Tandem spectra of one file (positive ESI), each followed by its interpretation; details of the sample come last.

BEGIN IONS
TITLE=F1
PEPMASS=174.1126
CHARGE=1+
79.054 14 C6H7+
93.070 46 C7H9+
97.065 42 C6H9O+
111.080 38 C7H11O+
121.065 12 C8H9O+
139.075 100 C8H11O2+
157.086 67 C8H13O3+
END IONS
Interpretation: C8H16NO3+; most likely C8H12O3 as [M+NH4]+. No structure assigned. RT = 212 s

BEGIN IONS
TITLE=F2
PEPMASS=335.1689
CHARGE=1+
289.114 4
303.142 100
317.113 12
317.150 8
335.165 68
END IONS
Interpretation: No confident match or formula. RT = 223 s

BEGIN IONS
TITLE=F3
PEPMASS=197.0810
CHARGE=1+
79.054 28 C6H7+
81.070 8 C6H9+
91.054 5 C7H7+
95.049 9 C6H7O+
95.086 8 C7H11+
98.060 10
105.070 15 C8H9+
107.049 22 C7H7O+
109.065 24 C7H9O+
123.080 40 C8H11O+
124.112 6
133.065 15 C9H9O+
137.060 55 C8H9O2+
141.139 5
151.075 100 C9H11O2+
169.086 56 C9H13O3+
169.134 16
179.070 17 C10H11O3+
END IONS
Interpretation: Ion formula C10H13O4+; adduct and structure open. RT = 226 s

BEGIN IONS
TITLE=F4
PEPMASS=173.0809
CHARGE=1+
79.054 7 C6H7+
81.070 44 C6H9+
83.049 4 C5H7O+
85.029 4
85.065 32 C5H9O+
91.054 4
93.070 5 C7H9+
95.049 11 C6H7O+
109.065 77 C7H9O+
111.044 31 C6H7O2+
113.060 10 C6H9O2+
122.019 6
123.044 15 C7H7O2+
127.075 49 C7H11O2+
137.060 100 C8H9O2+
150.014 8
155.070 20 C8H11O3+
173.081 12 precursor
END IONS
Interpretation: Ion formula C8H13O4+; adduct and structure open. RT = 226 s

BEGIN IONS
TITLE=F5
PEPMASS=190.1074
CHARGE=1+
81.070 12 C6H9+
109.065 22 C7H9O+
111.044 15 C6H7O2+
112.048 10
120.081 19
127.075 17 C7H11O2+
137.060 100 C8H9O2+
144.102 14
155.070 39 C8H11O3+
162.055 4
173.081 96 C8H13O4+
END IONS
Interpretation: Ion formula C8H16NO4+; adduct and structure open. RT = 227 s

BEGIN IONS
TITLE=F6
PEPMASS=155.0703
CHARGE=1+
79.054 13 C6H7+
81.070 100 C6H9+
83.049 24 C5H7O+
85.029 9 C4H5O2+
85.065 20 C5H9O+
91.054 11 C7H7+
93.070 11 C7H9+
95.049 24 C6H7O+
99.044 23 C5H7O2+
109.065 93 C7H9O+
111.044 90 C6H7O2+
113.964 22
127.075 46 C7H11O2+
129.055 23 C6H9O3+
131.974 13
132.026 14
137.060 43 C8H9O2+
155.070 61 precursor
END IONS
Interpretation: Ion formula C8H11O3+; adduct and structure open. Possibly an in-source product of F4. RT = 227 s

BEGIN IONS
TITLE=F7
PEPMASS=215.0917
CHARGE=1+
79.054 10 C6H7+
81.070 8 C6H9+
93.070 7 C7H9+
95.049 10 C6H7O+
105.070 9 C8H9+
107.049 8 C7H7O+
109.065 25 C7H9O+
115.039 22 C5H7O3+
123.080 24 C8H11O+
133.065 7 C9H9O+
137.060 70 C8H9O2+
151.076 78 C9H11O2+
155.070 92 C8H11O3+
165.055 19 C9H9O3+
169.086 100 C9H13O3+
179.070 22 C10H11O3+
197.081 19 C10H13O4+
215.093 11 precursor
END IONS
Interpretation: Ion formula C10H15O5+; adduct and structure open. RT = 228 s

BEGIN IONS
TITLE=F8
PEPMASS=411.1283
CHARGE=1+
127.039 26 C6H7O3+
213.091 29 C14H13O2+
227.107 29 C15H15O2+
243.101 32 C15H15O3+
255.101 26 C16H15O3+
273.113 32 C16H17O4+
283.097 30 C17H15O4+
287.091 29 C16H15O5+
301.108 44 C17H17O5+
329.104 41
333.100 25
347.113 67 C18H19O7+
365.155 52
375.108 56 C19H19O8+
393.119 100 C19H21O9+
393.164 42
394.152 27
411.131 82 precursor
END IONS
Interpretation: C19H23O10+; most likely C19H22O10 as [M+H]+. No structure assigned. RT = 231 s

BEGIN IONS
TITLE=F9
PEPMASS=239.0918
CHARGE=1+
83.049 16 C5H7O+
89.060 14 C4H9O2+
105.034 15 C7H5O+
105.070 9 C8H9+
111.044 100 C6H7O2+
119.086 10 C9H11+
133.065 8 C9H9O+
147.081 13 C10H11O+
151.076 12 C9H11O2+
153.091 8 C9H13O2+
163.076 10 C10H11O2+
165.091 9 C10H13O2+
175.076 24 C11H11O2+
179.070 29 C10H11O3+
193.086 35 C11H13O3+
211.097 34 C11H15O4+
221.080 14
239.090 42 precursor
END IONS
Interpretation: C12H15O5+; most likely C12H14O5 as [M+H]+. No structure assigned. RT = 235 s.
Structure candidates for C12H14O5 [M+H]+, most likely first: CC(C=CC(=O)O)=COC1OC(=O)C(C)=C1C: 0.07; OCc1ccc(COCc2ccc(CO)o2)o1: 0.05; not listed: 0.88

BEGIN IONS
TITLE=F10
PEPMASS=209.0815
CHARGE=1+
93.070 3
107.049 50 C7H7O+
111.044 7 C6H7O2+
117.070 3
121.065 40 C8H9O+
135.080 23 C9H11O+
139.075 5 C8H11O2+
149.060 31 C9H9O2+
163.075 20 C10H11O2+
167.070 100 C9H11O3+
181.086 8 C10H13O3+
191.070 4 C11H11O3+
209.080 22 precursor
END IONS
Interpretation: Ion formula C11H13O4+; adduct and structure open. RT = 237 s

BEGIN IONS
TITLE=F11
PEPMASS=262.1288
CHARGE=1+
111.044 8 C6H7O2+
121.065 3
135.080 5 C9H11O+
139.075 3
149.060 4 C9H9O2+
163.076 12 C10H11O2+
167.070 53 C9H11O3+
181.086 21 C10H13O3+
191.070 3
209.081 100 C11H13O4+
227.092 8 C11H15O5+
END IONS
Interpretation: C11H20NO6+; most likely C11H16O6 as [M+NH4]+. No structure assigned. RT = 238 s

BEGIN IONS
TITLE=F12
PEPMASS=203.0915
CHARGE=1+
83.086 4 C6H11+
93.070 14 C7H9+
111.081 19 C7H11O+
121.065 5 C8H9O+
139.075 100 C8H11O2+
167.070 25 C9H11O3+
END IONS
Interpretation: C9H15O5+; most likely C9H14O5 as [M+H]+. No structure assigned. RT = 238 s

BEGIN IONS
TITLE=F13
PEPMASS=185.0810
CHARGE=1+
83.086 10 C6H11+
93.070 25 C7H9+
111.080 39 C7H11O+
121.065 5 C8H9O+
139.075 100 C8H11O2+
167.070 13 C9H11O3+
END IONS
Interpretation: C9H13O4+; most likely C9H12O4 as [M+H]+. No structure assigned. RT = 239 s

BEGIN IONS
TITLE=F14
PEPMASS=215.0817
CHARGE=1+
109.065 3
137.060 6 C8H9O2+
151.076 7
155.070 4
169.076 100 C11H9N2+
179.071 4
215.082 80 precursor
END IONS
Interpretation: C12H11N2O2+; most likely C12H10N2O2 as [M+H]+. No structure assigned. RT = 241 s.
Structure candidates for C12H10N2O2 [M+H]+, most likely first: 4,9-dihydro-3H-pyrido[3,4-b]indole-3-carboxylic acid, O=C(O)C1Cc2c([nH]c3ccccc23)C=N1: 0.09; O=C(O)C1=C2N=c3ccccc3=C2CCN1 (in silico): 0.03; not listed: 0.88

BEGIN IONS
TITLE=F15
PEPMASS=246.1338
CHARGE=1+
85.029 100 C4H5O2+
85.065 3
95.049 13 C6H7O+
107.049 4 C7H7O+
151.075 60 C9H11O2+
153.055 14 C8H9O3+
187.097 19 C9H15O4+
211.097 27 C11H15O4+
END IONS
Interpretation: Lipid: CAR 4:1;O (C11H19NO5, [M+H]+). RT = 242 s

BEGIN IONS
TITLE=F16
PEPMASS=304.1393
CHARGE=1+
107.049 11 C7H7O+
153.055 100 C8H9O3+
163.076 6 C10H11O2+
191.070 10 C11H11O3+
205.086 5 C12H13O3+
223.097 5 C12H15O4+
233.081 8 C13H13O4+
251.092 17 C13H15O5+
269.102 8 C13H17O6+
END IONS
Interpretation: Ion formula C13H22NO7+; adduct and structure open. RT = 244 s

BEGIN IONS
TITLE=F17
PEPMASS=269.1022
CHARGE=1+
107.049 20 C7H7O+
153.055 100 C8H9O3+
163.075 10 C10H11O2+
177.091 3
191.070 11 C11H11O3+
205.086 8 C12H13O3+
223.096 5 C12H15O4+
233.081 7 C13H13O4+
251.091 9 C13H15O5+
269.101 5 precursor
END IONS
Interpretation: Ion formula C13H17O6+; adduct and structure open. RT = 245 s

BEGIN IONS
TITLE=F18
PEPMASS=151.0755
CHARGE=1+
79.055 24 C6H7+
81.034 100 C5H5O+
81.070 11 C6H9+
91.054 3
93.070 4 C7H9+
95.049 10 C6H7O+
95.086 25 C7H11+
103.054 4 C8H7+
105.070 42 C8H9+
107.049 7 C7H7O+
109.065 15 C7H9O+
123.081 85 C8H11O+
133.065 16 C9H9O+
151.076 79 precursor
END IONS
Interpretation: Ion formula C9H11O2+; adduct and structure open. May be an in-source fragment of F15. RT = 245 s

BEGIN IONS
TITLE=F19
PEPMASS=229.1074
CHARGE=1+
95.049 30 C6H7O+
105.070 4
107.049 14 C7H7O+
123.080 6 C8H11O+
147.081 5 C10H11O+
151.076 100 C9H11O2+
153.055 26 C8H9O3+
165.091 12 C10H13O2+
169.086 4 C9H13O3+
175.075 3
183.102 4
193.086 7 C11H13O3+
211.097 10 C11H15O4+
229.106 8 precursor
END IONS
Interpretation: C11H17O5+; most likely C11H16O5 as [M+H]+. No structure assigned. RT = 246 s

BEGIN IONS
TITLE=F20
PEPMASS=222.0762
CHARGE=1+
82.029 4
121.065 6 C8H9O+
123.081 6 C8H11O+
131.049 13 C9H7O+
148.076 32 C9H10NO+
151.076 14 C9H11O2+
158.060 17 C10H8NO+
159.044 31 C10H7O2+
169.086 5
176.071 100 C10H10NO2+
176.105 8
176.143 5
181.072 3
187.097 6
204.066 62 C11H10NO3+
204.102 21
204.139 16
222.077 53 precursor
END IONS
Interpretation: Ion formula C11H12NO4+; adduct and structure open. RT = 247 s

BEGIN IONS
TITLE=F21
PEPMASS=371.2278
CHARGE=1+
87.044 4
89.060 100 C4H9O2+
133.086 57 C6H13O3+
177.112 12 C8H17O4+
371.231 4 precursor
END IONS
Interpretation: Ion formula C16H35O9+; adduct and structure open. Class: Organooxygen compounds. RT = 249 s

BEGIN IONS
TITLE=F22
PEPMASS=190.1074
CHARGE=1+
81.070 7 C6H9+
85.065 9 C5H9O+
109.065 13 C7H9O+
127.075 33 C7H11O2+
137.060 8 C8H9O2+
149.023 6
155.070 100 C8H11O3+
173.081 17 C8H13O4+
END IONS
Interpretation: Ion formula C8H16NO4+; adduct and structure open. RT = 252 s

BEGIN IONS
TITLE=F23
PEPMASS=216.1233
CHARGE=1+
91.054 5 C7H7+
93.070 17 C7H9+
117.070 7 C9H9+
135.080 37 C9H11O+
153.091 20 C9H13O2+
163.075 34 C10H11O2+
181.086 14 C10H13O3+
199.097 100 C10H15O4+
END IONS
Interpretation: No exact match. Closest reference: Isolactarorufin, CC1(C)CC2C(C1)C(C)(O)C13CC1(COC3=O)C2O ([M+NH4]+ 284.1856), shifted by -68.0626 (-C5H8). So [M+NH4]+ of C10H14O4. The scaffold is a hypothesis. RT = 260 s

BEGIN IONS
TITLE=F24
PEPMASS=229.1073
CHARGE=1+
79.055 11 C6H7+
105.070 13 C8H9+
107.049 6 C7H7O+
109.065 7 C7H9O+
119.086 7 C9H11+
123.081 27 C8H11O+
133.065 10 C9H9O+
137.060 6 C8H9O2+
137.096 11 C9H13O+
147.081 21 C10H11O+
151.076 100 C9H11O2+
165.091 49 C10H13O2+
169.086 93 C9H13O3+
175.076 8 C11H11O2+
179.070 10 C10H11O3+
183.103 20
193.086 51 C11H13O3+
211.097 60 C11H15O4+
END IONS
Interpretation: C11H17O5+; most likely C11H16O5 as [M+H]+. No structure assigned. RT = 266 s

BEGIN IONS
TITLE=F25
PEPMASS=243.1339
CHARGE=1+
84.045 69 C4H6NO+
86.097 100 C5H12N+
119.086 4 C9H11+
129.066 7 C5H9N2O2+
130.086 6 C6H12NO2+
132.102 67 C6H14NO2+
141.066 8
147.081 5
161.096 7
165.091 8
179.070 3
179.107 6
189.091 6
197.129 54 C10H17N2O2+
207.102 8
225.110 4
243.135 9 precursor
END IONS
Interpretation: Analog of Pyroglutamylvaline (CC(C)C(NC(=O)C1CCC(=O)N1)C(=O)O); mass difference +14.0157, +CH2. Likely C11H18N2O4, observed as [M+H]+. Treat the relationship as a lead only. RT = 267 s

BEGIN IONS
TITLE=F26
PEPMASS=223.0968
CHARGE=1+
97.065 6 C6H9O+
107.086 7 C8H11+
111.044 11
117.070 13 C9H9+
121.065 10 C8H9O+
131.086 11 C10H11+
135.081 13 C9H11O+
149.096 15 C10H13O+
159.081 14 C11H11O+
163.075 10 C10H11O2+
163.087 7
177.091 100 C11H13O2+
181.086 6
187.076 7 C12H11O2+
195.102 19 C11H15O3+
205.086 42 C12H13O3+
205.123 6
223.095 23 precursor
END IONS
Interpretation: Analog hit: a known compound | CC(C(=O)O)=C1CCC2(C)CCC(=O)C(C)C2C1=O | [M+H]+ | delta -42.0470 | -C3H6. Formula C12H14O4, [M+H]+. The link is tentative. RT = 269 s

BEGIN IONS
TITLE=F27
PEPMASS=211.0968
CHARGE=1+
79.055 19 C6H7+
93.070 13 C7H9+
95.049 12 C6H7O+
95.086 13 C7H11+
105.070 21 C8H9+
107.049 13 C7H7O+
109.065 16 C7H9O+
119.086 18 C9H11+
123.081 41 C8H11O+
133.065 15
137.096 16 C9H13O+
147.081 34 C10H11O+
151.076 100 C9H11O2+
165.091 71 C10H13O2+
169.086 57
183.102 12 C10H15O3+
193.086 42 C11H13O3+
211.096 31 precursor
END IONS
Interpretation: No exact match. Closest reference: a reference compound, CC(C(=O)O)=C1CCC2(C)CCC(=O)C(C)C2C1=O ([M+H]+ 265.1434), shifted by -54.0470 (-C4H6). Formula C11H14O4, [M+H]+. Treat the relationship as a lead only. May be an in-source fragment of F24. RT = 270 s

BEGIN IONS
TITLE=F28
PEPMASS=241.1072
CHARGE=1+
97.065 6 C6H9O+
99.044 6 C5H7O2+
107.086 8 C8H11+
111.044 23 C6H7O2+
113.060 10 C6H9O2+
117.070 9 C9H9+
121.065 9 C8H9O+
131.086 9 C10H11+
135.081 13 C9H11O+
149.096 16 C10H13O+
159.081 15 C11H11O+
163.076 16 C10H11O2+
177.091 100 C11H13O2+
181.086 16 C10H13O3+
187.076 7 C12H11O2+
195.102 33 C11H15O3+
205.086 57 C12H13O3+
223.097 64 C12H15O4+
END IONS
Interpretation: C12H17O5+; most likely C12H16O5 as [M+H]+. No structure assigned. RT = 271 s

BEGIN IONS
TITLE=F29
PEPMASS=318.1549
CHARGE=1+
107.049 18 C7H7O+
111.044 9 C6H7O2+
121.065 4 C8H9O+
149.060 18 C9H9O2+
153.055 98 C8H9O3+
167.070 20 C9H11O3+
187.075 5 C12H11O2+
191.107 3
201.091 9 C13H13O2+
205.086 36 C12H13O3+
219.102 27 C13H15O3+
229.087 6 C14H13O3+
237.113 4
247.097 100 C14H15O4+
265.107 91 C14H17O5+
283.118 11 C14H19O6+
END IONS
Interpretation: C14H24NO7+; most likely C14H20O7 as [M+NH4]+. No structure assigned. RT = 276 s

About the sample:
Source given for the study: environmental samples
Acquired on: Q Exactive
Extract: solid phase extraction (PPL), methanol
Method: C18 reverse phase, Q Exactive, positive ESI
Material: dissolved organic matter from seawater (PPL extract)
Data set: Lab ETNP 2017 and 2018
Repository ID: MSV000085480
